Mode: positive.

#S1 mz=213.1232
131.9302 (3),
135.0921 (25) C8H11N2+ loss of C2H6O3,
149.1078 (9) C9H13N2+ loss of CH2O2 + H2O,
149.9408 (2),
151.0868 (3) C8H11N2O+ loss of C2H6O2,
165.1027 (3) C9H13N2O+ loss of CH4O2,
177.1028 (52) C10H13N2O+ loss of 2 H2O,
195.1133 (43) C10H15N2O2+ loss of H2O,
213.1244 (100) C10H17N2O3+ (precursor)
Result: Likely formula C10H16N2O3 ([M+H]+, ion C10H17N2O3+). Class: Diazines. It comes off at 12.7 min.
Ranked candidates for C10H16N2O3 [M+H]+: Cc1cnc(C)c(CC(O)C(O)CO)n1 (in silico) (0.08); 4-(5,6-dimethylpyrazin-2-yl)butane-1,2,3-triol, Cc1ncc(CC(O)C(O)CO)nc1C (0.07); Cc1cnc(CC(O)C(O)CO)c(C)n1 (in silico) (0.04); something else (0.81)

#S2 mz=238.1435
55.0550 (15) C4H7+,
57.0706 (18) C4H9+,
69.0707 (14) C5H9+,
70.0657 (12) C4H8N+,
71.0863 (22) C5H11+,
81.0707 (23) C6H9+,
83.0857 (13) C6H11+,
89.0605 (47),
95.0860 (16) C7H11+,
99.0805 (19) C6H11O+,
117.9600 (21),
133.0865 (12),
136.0756 (11) C8H10NO+,
142.0497 (19) C6H8NO3+ loss of C7H12,
152.0706 (14) C8H10NO2+ loss of C5H10O,
164.0701 (11),
164.1446 (17) C11H18N+ loss of C2H2O3,
167.0907 (26),
176.0960 (63),
177.1032 (16),
182.0808 (13),
185.1026 (55),
186.1277 (21),
189.0052 (11),
192.1012 (24),
192.1381 (33) C12H18NO+ loss of CH2O2,
197.0118 (12),
197.1305 (46),
210.0747 (14),
210.1499 (100) C12H20NO2+ loss of CO,
210.1854 (19),
215.9359 (12),
220.0609 (20),
220.1333 (28) C13H18NO2+ loss of H2O,
220.1702 (12),
238.1472 (16) C13H20NO3+ (precursor)
Result: The ion is C13H20NO3+. It comes off at 12.7 min.

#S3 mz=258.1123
57.0707 (9) C4H9+,
61.0291 (5) C2H5O2+,
62.0608 (12) C2H8NO+,
69.0706 (4) C5H9+,
71.0864 (7) C5H11+,
81.0338 (14) C5H5O+,
94.0658 (5) C6H8N+,
104.1076 (11),
105.0705 (5) C8H9+,
109.0288 (15) C6H5O2+,
109.1017 (6),
117.0703 (5) C9H9+,
120.0815 (43) C8H10N+,
126.0549 (4) C6H8NO2+,
134.0969 (6) C9H12N+,
145.0643 (5),
145.1018 (6) C11H13+,
148.0757 (16) C9H10NO+,
160.0758 (4) C10H10NO+ loss of C5H6O2,
162.0936 (5),
163.0757 (60) C10H11O2+ loss of C5H5NO,
171.0804 (9) C12H11O+ loss of C3H5NO2,
181.1601 (5),
190.1131 (6),
202.1227 (14) C13H16NO+ loss of C2O2,
207.8051 (4),
212.1078 (59) C14H14NO+ loss of CH2O2,
212.1295 (5),
214.1231 (7) C14H16NO+ loss of CO2,
222.9144 (6),
230.1192 (29) C14H16NO2+ loss of CO,
240.1034 (24) C15H14NO2+ loss of H2O,
240.2694 (16),
241.1972 (5),
250.0911 (5),
258.1128 (100) C15H16NO3+ (precursor)
Result: The ion is C15H16NO3+. It comes off at 12.7 min.

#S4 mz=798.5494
184.0734 (13) C5H15NO4P+,
264.2690 (4) C18H34N+,
294.2823 (4),
312.2905 (11) C19H38NO2+,
326.3056 (11),
520.5094 (10) C34H66NO2+,
538.5211 (100) C34H68NO3+
Result: Likely formula C40H80NO12P ([M+H]+, ion C40H81NO12P+). Class: Sphingolipids. It comes off at 12.8 min.

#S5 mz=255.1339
57.0707 (11) C4H9+,
69.0708 (6) C5H9+,
71.0864 (5) C5H11+,
81.0705 (8) C6H9+,
83.0863 (6) C6H11+,
86.0970 (11) C5H12N+,
95.0859 (8) C7H11+,
121.1019 (4) C9H13+,
135.0923 (13) C8H11N2+,
142.0500 (4) C6H8NO3+,
145.1017 (6) C11H13+,
147.0924 (6) C9H11N2+,
147.1172 (6) C11H15+,
149.1076 (10) C9H13N2+,
149.1321 (5) C11H17+,
159.0927 (6) C10H11N2+ loss of C2H8O4,
159.1173 (9),
161.1337 (4),
165.1032 (11) C9H13N2O+ loss of C3H6O3,
177.1029 (100) C10H13N2O+ loss of C2H6O3,
186.1285 (4),
188.1074 (10),
190.0018 (5),
195.1137 (55) C10H15N2O2+ loss of C2H4O2,
195.1360 (6),
200.1079 (45),
208.1692 (6),
209.1737 (82),
213.1243 (13) C10H17N2O3+ loss of C2H2O,
213.1627 (4),
214.1230 (9),
227.0701 (6),
228.1755 (7),
237.1243 (76) C12H17N2O3+ loss of H2O,
255.1366 (45) C12H19N2O4+ (precursor)
Result: Likely formula C12H18N2O4 ([M+H]+, ion C12H19N2O4+). It comes off at 12.8 min.

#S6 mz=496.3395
57.0707 (11) C4H9+,
58.0659 (6) C3H8N+,
62.0607 (5) C2H8NO+,
69.0706 (7) C5H9+,
71.0862 (9) C5H11+,
75.0448 (6) C3H7O2+,
81.0705 (8) C6H9+,
83.0862 (6) C6H11+,
86.0971 (8) C5H12N+,
89.0605 (5),
95.0863 (9) C7H11+,
97.1013 (5) C7H13+,
98.9846 (9) H4O4P+,
104.1076 (40) C5H14NO+,
109.1015 (8) C8H13+,
155.0111 (28) C3H8O5P+,
156.0144 (4),
184.0740 (100) C5H15NO4P+,
256.1699 (12) C17H22NO+
Result: Fragments are those of a lysophosphatidylcholine. Mass fits LPC 16:0, C24H50NO7P, as [M+H]+. Branching and the place of the chain on the backbone are not determined. It comes off at 12.9 min.

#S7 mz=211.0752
70.0659 (5),
81.0342 (33) C5H5O+,
86.0971 (8),
153.0701 (6) C12H9+ loss of C2H2O2,
155.0859 (25) C12H11+ loss of C2O2,
165.0702 (7) C13H9+ loss of CH2O2,
183.0808 (100) C13H11O+ loss of CO,
211.0758 (24) C14H11O2+ (precursor)
Result: The ion is C14H11O2+. It comes off at 12.9 min.

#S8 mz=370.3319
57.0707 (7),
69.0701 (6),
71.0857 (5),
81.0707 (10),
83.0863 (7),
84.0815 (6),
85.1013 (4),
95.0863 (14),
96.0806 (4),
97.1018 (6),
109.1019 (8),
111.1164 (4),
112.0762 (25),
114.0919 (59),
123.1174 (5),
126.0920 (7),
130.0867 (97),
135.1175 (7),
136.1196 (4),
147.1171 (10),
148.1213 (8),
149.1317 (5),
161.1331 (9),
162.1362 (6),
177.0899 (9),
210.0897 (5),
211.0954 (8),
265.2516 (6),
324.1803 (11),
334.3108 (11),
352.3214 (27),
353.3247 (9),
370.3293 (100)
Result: Unknown. It comes off at 12.9 min.

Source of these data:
Source given for the study: cereal vinegar sediment (food)
Mass spectrometer: Q Exactive HF-X
Method: positive mode, HSS T3, Q Exactive HF-X
Material: cereal vinegar sediment
Extract: 80% methanol
Dataset: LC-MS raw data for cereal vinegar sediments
